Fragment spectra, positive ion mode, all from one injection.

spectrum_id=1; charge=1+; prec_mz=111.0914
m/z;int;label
42.034;1;C2H4N+ loss of C4H7N
43.054;1;C3H7+ loss of C3H4N2
60.990;1;
70.065;22;C4H8N+ loss of C2H3N
111.092;100;precursor
$$$$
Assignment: Ion formula C6H11N2+; adduct and structure open. Elutes at 683 s. Collision energy 50.

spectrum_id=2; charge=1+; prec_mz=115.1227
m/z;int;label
44.049;6;C2H6N+ loss of C4H9N
55.054;20;C4H7+ loss of C2H8N2
70.065;8;C4H8N+ loss of C2H7N
72.081;100;C4H10N+ loss of C2H5N
87.092;3;
98.096;5;C6H12N+ loss of NH3
103.927;2;
115.123;9;precursor
$$$$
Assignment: Ion C6H15N2+, likely [M+H]+ of C6H14N2; structure open. Elutes at 683 s. Collision energy 50.
Possible structures for C6H14N2 [M+H]+ (probability): 2,4,5-trimethylimidazolidine, CC1NC(C)C(C)N1, p=0.05; 2-methyl-1,3-diazepane, CC1NCCCCN1, p=0.04; N'-ethenylbutane-1,4-diamine, C=CNCCCCN, p=0.04; 2-(aziridin-1-yl)-2-methylpropan-1-amine, CC(C)(CN)N1CC1, p=0.03; other, p=0.84

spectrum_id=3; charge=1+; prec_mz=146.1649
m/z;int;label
58.065;14;C3H8N+ loss of C4H12N2
72.081;100;C4H10N+ loss of C3H10N2
75.091;7;C3H11N2+ loss of C4H9N
84.081;10;
106.010;6;
112.112;21;
127.031;5;
146.166;8;precursor
$$$$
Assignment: Ion C7H20N3+, likely [M+H]+ of C7H19N3; structure open. Class: Organonitrogen compounds. Elutes at 683 s. Collision energy 50.
Possible structures for C7H19N3 [M+H]+ (probability): spermidine, NCCCCNCCCN, p=0.30; other, p=0.70

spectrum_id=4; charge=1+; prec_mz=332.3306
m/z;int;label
58.065;35;C3H8N+
91.054;100;C7H7+
240.268;23;C16H34N+ loss of C7H8
332.331;73;precursor
$$$$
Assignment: Ion formula C23H42N+; adduct and structure open. Class: Benzene and substituted derivatives. Elutes at 684 s. Collision energy 50.

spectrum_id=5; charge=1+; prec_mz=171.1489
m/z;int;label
46.065;99;C2H8N+
55.054;25;C4H7+
72.044;100;C3H6NO+ loss of C6H13N
83.086;30;C6H11+ loss of C3H8N2O
89.071;55;C3H9N2O+ loss of C6H10
100.076;43;C5H10NO+ loss of C4H9N
171.150;57;precursor
$$$$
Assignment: Ion formula C9H19N2O+; adduct and structure open. Elutes at 684 s. Collision energy 50.

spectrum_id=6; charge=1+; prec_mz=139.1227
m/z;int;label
42.034;6;C2H4N+ loss of C6H11N
70.065;8;C4H8N+ loss of C4H7N
92.110;13;
97.076;3;C5H9N2+ loss of C3H6
98.097;11;C6H12N+ loss of C2H3N
111.092;13;C6H11N2+ loss of C2H4
121.040;7;
124.101;4;
139.123;100;precursor
$$$$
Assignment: Ion formula C8H15N2+; adduct and structure open. Elutes at 684 s. Collision energy 50.

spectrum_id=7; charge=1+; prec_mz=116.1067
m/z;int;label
52.932;7;
70.065;100;C4H8N+ loss of C2H6O
72.081;36;C4H10N+ loss of C2H4O
73.084;15;
77.920;5;
98.097;17;C6H12N+ loss of H2O
102.929;7;
116.107;9;precursor
$$$$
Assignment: Ion formula C6H14NO+; adduct and structure open. Elutes at 685 s. Collision energy 50.

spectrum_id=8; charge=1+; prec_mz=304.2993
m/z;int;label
58.065;36;C3H8N+
65.018;2;
91.054;100;C7H7+
212.237;26;C14H30N+ loss of C7H8
304.300;79;precursor
$$$$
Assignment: Benzododecinium, CCCCCCCCCCCC[N+](C)(C)Cc1ccccc1 or a close isomer (C21H38N, [M]+). Class: Benzene and substituted derivatives. Elutes at 685 s. Collision energy 50.
Possible structures for C21H38N [M]+ (probability): Benzododecinium, CCCCCCCCCCCC[N+](C)(C)Cc1ccccc1, p=0.97; other, p=0.03

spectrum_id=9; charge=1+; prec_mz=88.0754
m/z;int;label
43.018;21;C2H3O+ loss of C2H7N
43.054;9;C3H7+ loss of CH3NO
45.948;8;
70.065;45;C4H8N+ loss of H2O
88.076;100;precursor
$$$$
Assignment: Ion C4H10NO+, likely [M+H]+ of C4H9NO; structure open. Elutes at 685 s. Collision energy 50.

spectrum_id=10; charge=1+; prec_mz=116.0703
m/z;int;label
44.023;6;
44.050;6;C2H6N+ loss of C3H4O2
46.048;7;
55.054;6;C4H7+ loss of CH3NO2
70.065;100;C4H8N+ pyrrolinium (proline/pyrrolidine immonium)
72.081;34;C4H10N+ loss of CO2
73.084;12;
89.867;6;
98.097;18;
116.071;38;precursor
$$$$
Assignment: Best structure, with high confidence: Proline, O=C(O)C1CCCN1 (C5H9NO2, [M+H]+). Class: Carboxylic acids and derivatives. Elutes at 685 s. Collision energy 50.
Possible structures for C5H9NO2 [M+H]+ (probability): Proline, O=C(O)C1CCCN1, p=0.92; other, p=0.08

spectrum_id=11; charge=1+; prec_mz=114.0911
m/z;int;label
43.018;4;C2H3O+ loss of C4H9N
44.049;100;C2H6N+ loss of C4H6O
58.065;5;C3H8N+ loss of C3H4O
70.065;5;C4H8N+ loss of C2H4O
72.081;19;C4H10N+ loss of C2H2O
82.022;4;
86.060;9;C4H8NO+ loss of C2H4
86.071;10;
100.048;4;
114.091;25;precursor
$$$$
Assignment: Ion formula C6H12NO+; adduct and structure open. Elutes at 686 s. Collision energy 50.

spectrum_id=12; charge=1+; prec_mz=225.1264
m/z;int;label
58.065;100;C3H8N+
90.922;25;
168.069;57;C5H14NO3S+ loss of C3H7N
225.127;67;precursor
$$$$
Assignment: Ion formula C8H21N2O3S+; adduct and structure open. Elutes at 687 s. Collision energy 50.

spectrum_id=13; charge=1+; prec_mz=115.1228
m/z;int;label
44.050;4;C2H6N+ loss of C4H9N
55.054;25;C4H7+ loss of C2H8N2
70.065;8;C4H8N+ loss of C2H7N
72.081;100;C4H10N+ loss of C2H5N
87.092;3;
115.123;9;precursor
$$$$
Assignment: Ion C6H15N2+, likely [M+H]+ of C6H14N2; structure open. Elutes at 688 s. Collision energy 50.
Possible structures for C6H14N2 [M+H]+ (probability): 2,4,5-trimethylimidazolidine, CC1NC(C)C(C)N1, p=0.05; 2-methyl-1,3-diazepane, CC1NCCCCN1, p=0.04; N'-ethenylbutane-1,4-diamine, C=CNCCCCN, p=0.04; 2-(aziridin-1-yl)-2-methylpropan-1-amine, CC(C)(CN)N1CC1, p=0.03; other, p=0.84

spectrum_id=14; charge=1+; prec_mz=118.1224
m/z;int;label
46.065;11;C2H8N+ loss of C4H8O
52.005;8;
55.054;25;C4H7+ loss of C2H9NO
58.065;40;C3H8N+ loss of C3H8O
59.073;72;
72.081;100;C4H10N+ loss of C2H6O
86.096;15;C5H12N+ loss of CH4O
118.123;35;precursor
$$$$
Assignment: Ion formula C6H16NO+; adduct and structure open. Class: Organonitrogen compounds. Elutes at 688 s. Collision energy 50.
Possible structures for C6H16NO [M]+ (probability): 2-methylcholine, CC(O)C[N+](C)(C)C, p=0.10; other, p=0.90

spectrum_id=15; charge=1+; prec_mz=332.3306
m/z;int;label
58.065;43;C3H8N+
91.054;100;C7H7+
240.268;21;C16H34N+ loss of C7H8
332.331;76;precursor
$$$$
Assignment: Benzyl-dimethyl-tetradecylammonium, CCCCCCCCCCCCCC[N+](C)(C)Cc1ccccc1 or a close isomer (C23H42N, [M]+). Class: Benzene and substituted derivatives. Elutes at 689 s. Collision energy 50.
Possible structures for C23H42N [M]+ (probability): Benzyl-dimethyl-tetradecylammonium, CCCCCCCCCCCCCC[N+](C)(C)Cc1ccccc1, p=0.97; other, p=0.03

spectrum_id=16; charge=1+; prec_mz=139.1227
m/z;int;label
63.984;3;
70.065;6;C4H8N+ loss of C4H7N
86.966;3;
92.111;8;
98.097;9;C6H12N+ loss of C2H3N
111.092;13;C6H11N2+ loss of C2H4
117.985;3;
121.040;7;
139.123;100;precursor
$$$$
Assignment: Ion formula C8H15N2+; adduct and structure open. Elutes at 689 s. Collision energy 50.

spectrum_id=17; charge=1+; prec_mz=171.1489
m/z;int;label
46.065;91;C2H8N+
55.054;37;C4H7+
72.044;100;C3H6NO+ loss of C6H13N
83.085;32;C6H11+ loss of C3H8N2O
89.071;47;C3H9N2O+ loss of C6H10
171.149;51;precursor
$$$$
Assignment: Ion formula C9H19N2O+; adduct and structure open. Elutes at 689 s. Collision energy 50.

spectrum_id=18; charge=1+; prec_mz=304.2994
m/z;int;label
58.065;36;C3H8N+
91.054;100;C7H7+
100.108;3;
113.059;3;
180.888;4;
208.884;5;
212.237;21;C14H30N+ loss of C7H8
304.299;65;precursor
$$$$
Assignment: Ion formula C21H38N+; adduct and structure open. Elutes at 690 s. Collision energy 50.

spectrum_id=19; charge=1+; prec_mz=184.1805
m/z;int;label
46.072;23;
72.081;100;C4H10N+
96.081;39;C6H10N+ loss of C4H12N2
98.096;38;C6H12N+ loss of C4H10N2
113.107;40;C6H13N2+ loss of C4H9N
$$$$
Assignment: Ion C10H22N3+, likely [M+H]+ of C10H21N3; structure open. Elutes at 690 s. Collision energy 50.
Possible structures for C10H21N3 [M+H]+ (probability): N'-(3,4,5,6-tetrahydro-2H-azepin-7-yl)butane-1,4-diamine, NCCCCNC1=NCCCCC1, p=0.18; other, p=0.82

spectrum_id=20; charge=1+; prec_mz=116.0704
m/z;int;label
70.065;100;C4H8N+ pyrrolinium (proline/pyrrolidine immonium)
72.081;31;C4H10N+ loss of CO2
73.084;12;
98.097;13;
116.071;25;precursor
$$$$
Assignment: Best structure, with high confidence: Proline, O=C(O)C1CCCN1 (C5H9NO2, [M+H]+). Class: Carboxylic acids and derivatives. Elutes at 690 s. Collision energy 50.
Possible structures for C5H9NO2 [M+H]+ (probability): Proline, O=C(O)C1CCCN1, p=0.95; other, p=0.05

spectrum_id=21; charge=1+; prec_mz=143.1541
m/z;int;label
55.054;11;C4H7+ loss of C4H12N2
72.081;69;C4H10N+ loss of C4H9N
100.112;100;C6H14N+ loss of C2H5N
121.855;11;
$$$$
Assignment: Ion formula C8H19N2+; adduct and structure open. Elutes at 690 s. Collision energy 50.

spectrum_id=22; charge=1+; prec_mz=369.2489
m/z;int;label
58.065;68;C3H8N+
70.065;7;C4H8N+
84.081;92;C5H10N+
116.107;7;C6H14NO+
126.091;5;C7H12NO+
128.107;3;
144.102;5;C7H14NO2+
241.154;12;C12H21N2O3+
324.190;3;
369.249;100;precursor
$$$$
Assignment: Best ion formula, uncertain: C18H33N4O4+. Elutes at 691 s. Collision energy 50.

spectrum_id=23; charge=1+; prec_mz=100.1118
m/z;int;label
55.054;18;C4H7+ loss of C2H7N
83.086;10;C6H11+ loss of NH3
85.011;6;
100.112;100;precursor
$$$$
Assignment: Ion formula C6H14N+; adduct and structure open. Elutes at 691 s. Collision energy 50.

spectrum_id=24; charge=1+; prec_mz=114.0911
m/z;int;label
43.018;7;C2H3O+ loss of C4H9N
44.049;100;C2H6N+ loss of C4H6O
72.081;23;C4H10N+ loss of C2H2O
86.060;8;C4H8NO+ loss of C2H4
86.071;6;
104.106;4;
114.091;23;precursor
$$$$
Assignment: Ion formula C6H12NO+; adduct and structure open. Elutes at 691 s. Collision energy 50.

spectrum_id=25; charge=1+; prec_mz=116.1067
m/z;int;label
44.049;8;C2H6N+ loss of C4H8O
70.065;100;C4H8N+ loss of C2H6O
72.081;38;C4H10N+ loss of C2H4O
73.084;12;
95.032;7;
98.097;20;C6H12N+ loss of H2O
116.107;10;precursor
$$$$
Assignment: Ion formula C6H14NO+; adduct and structure open. Elutes at 691 s. Collision energy 50.

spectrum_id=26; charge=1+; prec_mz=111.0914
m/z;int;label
42.034;1;C2H4N+ loss of C4H7N
43.054;1;C3H7+ loss of C3H4N2
70.065;20;C4H8N+ loss of C2H3N
111.092;100;precursor
$$$$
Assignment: Ion formula C6H11N2+; adduct and structure open. Elutes at 693 s. Collision energy 50.

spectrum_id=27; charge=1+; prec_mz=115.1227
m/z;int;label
44.050;7;C2H6N+ loss of C4H9N
55.054;22;C4H7+ loss of C2H8N2
70.065;8;C4H8N+ loss of C2H7N
72.081;100;C4H10N+ loss of C2H5N
87.092;3;
98.096;4;C6H12N+ loss of NH3
115.123;10;precursor
$$$$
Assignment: Ion C6H15N2+, likely [M+H]+ of C6H14N2; structure open. Elutes at 693 s. Collision energy 50.
Possible structures for C6H14N2 [M+H]+ (probability): 2,4,5-trimethylimidazolidine, CC1NC(C)C(C)N1, p=0.05; 2-methyl-1,3-diazepane, CC1NCCCCN1, p=0.04; N'-ethenylbutane-1,4-diamine, C=CNCCCCN, p=0.04; 2-(aziridin-1-yl)-2-methylpropan-1-amine, CC(C)(CN)N1CC1, p=0.03; other, p=0.84

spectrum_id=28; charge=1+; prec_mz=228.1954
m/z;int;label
55.054;77;C4H7+
64.072;60;
67.054;67;C5H7+
70.065;67;C4H8N+
95.086;100;C7H11+
219.165;64;
$$$$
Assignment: Ion formula C13H26NO2+; adduct and structure open. Elutes at 693 s. Collision energy 50.

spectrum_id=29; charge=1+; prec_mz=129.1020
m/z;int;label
72.890;17;
83.061;25;C4H7N2+ loss of C2H6O
112.100;66;
129.102;100;precursor
$$$$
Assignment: Ion formula C6H13N2O+; adduct and structure open. Elutes at 693 s. Collision energy 50.
Possible structures for C6H12N2O [M+H]+ (probability): N-(3,4,5,6-tetrahydro-2H-azepin-7-yl)hydroxylamine, ONC1=NCCCCC1, p=0.37; other, p=0.63

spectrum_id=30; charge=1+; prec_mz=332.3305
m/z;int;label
58.065;40;C3H8N+
91.054;100;C7H7+
240.268;28;C16H34N+ loss of C7H8
332.331;82;precursor
$$$$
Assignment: Benzyl-dimethyl-tetradecylammonium, CCCCCCCCCCCCCC[N+](C)(C)Cc1ccccc1 or a close isomer (C23H42N, [M]+). Class: Benzene and substituted derivatives. Elutes at 693 s. Collision energy 50.
Possible structures for C23H42N [M]+ (probability): Benzyl-dimethyl-tetradecylammonium, CCCCCCCCCCCCCC[N+](C)(C)Cc1ccccc1, p=0.97; other, p=0.03

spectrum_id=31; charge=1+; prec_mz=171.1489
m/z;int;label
46.065;100;C2H8N+
55.054;52;C4H7+
72.045;96;C3H6NO+ loss of C6H13N
89.071;65;C3H9N2O+ loss of C6H10
171.150;70;precursor
$$$$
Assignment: Ion C9H19N2O+, likely [M+H]+ of C9H18N2O; structure open. Elutes at 694 s. Collision energy 50.
Possible structures for C9H18N2O [M+H]+ (probability): 3-Cyclohexyl-1,1-dimethylurea, CN(C)C(=O)NC1CCCCC1, p=0.31; other, p=0.69

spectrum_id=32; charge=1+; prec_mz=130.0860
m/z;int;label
41.039;21;C3H5+ loss of C3H7NO2
57.070;100;C4H9+ loss of C2H3NO2
74.096;53;C4H12N+ loss of C2O2
84.081;52;C5H10N+ loss of CH2O2
130.086;13;precursor
$$$$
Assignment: Ion C6H12NO2+, likely [M+H]+ of C6H11NO2; structure open. Elutes at 694 s. Collision energy 50.
Possible structures for C6H11NO2 [M+H]+ (probability): Pipecolic acid, O=C(O)C1CCCCN1, p=0.21; 2-imino-4-methylpentanoic acid, CC(C)CC(=N)C(=O)O, p=0.03; other, p=0.76

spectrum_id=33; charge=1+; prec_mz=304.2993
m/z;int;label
58.065;34;C3H8N+
91.054;100;C7H7+
212.237;23;C14H30N+ loss of C7H8
298.962;2;
304.299;74;precursor
$$$$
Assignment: Benzododecinium, CCCCCCCCCCCC[N+](C)(C)Cc1ccccc1 or a close isomer (C21H38N, [M]+). Elutes at 694 s. Collision energy 50.
Possible structures for C21H38N [M]+ (probability): Benzododecinium, CCCCCCCCCCCC[N+](C)(C)Cc1ccccc1, p=0.97; other, p=0.03

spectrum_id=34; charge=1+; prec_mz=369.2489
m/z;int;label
58.065;61;C3H8N+
70.065;7;C4H8N+
84.081;64;C5H10N+
116.107;8;C6H14NO+
126.091;4;C7H12NO+
128.107;4;C7H14NO+
144.102;3;C7H14NO2+
150.091;3;C9H12NO+
241.154;22;C12H21N2O3+
369.249;100;precursor
$$$$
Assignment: Best ion formula, uncertain: C18H33N4O4+. Elutes at 695 s. Collision energy 50.

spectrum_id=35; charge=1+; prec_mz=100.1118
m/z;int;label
47.958;7;
51.029;6;
55.054;26;C4H7+ loss of C2H7N
72.081;9;C4H10N+ loss of C2H4
83.086;16;C6H11+ loss of NH3
100.112;100;precursor
$$$$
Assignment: Ion formula C6H14N+; adduct and structure open. Class: Organonitrogen compounds. Elutes at 696 s. Collision energy 50.

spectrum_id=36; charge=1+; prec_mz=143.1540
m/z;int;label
46.933;16;
55.054;20;C4H7+ loss of C4H12N2
72.081;48;C4H10N+ loss of C4H9N
100.112;100;C6H14N+ loss of C2H5N
$$$$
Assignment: Ion formula C8H19N2+; adduct and structure open. Elutes at 696 s. Collision energy 50.

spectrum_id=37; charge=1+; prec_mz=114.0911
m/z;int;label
43.018;8;C2H3O+ loss of C4H9N
44.049;100;C2H6N+ loss of C4H6O
58.065;5;C3H8N+ loss of C3H4O
72.081;24;C4H10N+ loss of C2H2O
78.003;5;
86.060;9;C4H8NO+ loss of C2H4
86.071;8;
94.100;4;
97.084;6;
114.091;31;precursor
$$$$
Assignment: Ion formula C6H12NO+; adduct and structure open. Elutes at 697 s. Collision energy 50.

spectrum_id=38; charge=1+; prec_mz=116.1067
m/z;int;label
44.049;6;C2H6N+ loss of C4H8O
70.065;100;C4H8N+ loss of C2H6O
72.081;30;C4H10N+ loss of C2H4O
73.084;12;
98.097;13;C6H12N+ loss of H2O
103.868;5;
116.107;11;precursor
$$$$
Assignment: Ion formula C6H14NO+; adduct and structure open. Elutes at 697 s. Collision energy 50.

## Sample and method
Sample origin: Homo sapiens (uninfected)
Instrument: Thermo Orbitrap Exploris 240
Time: 8 h
Material: red blood cells
Dose: 41 µM
Health: uninfected
Sample: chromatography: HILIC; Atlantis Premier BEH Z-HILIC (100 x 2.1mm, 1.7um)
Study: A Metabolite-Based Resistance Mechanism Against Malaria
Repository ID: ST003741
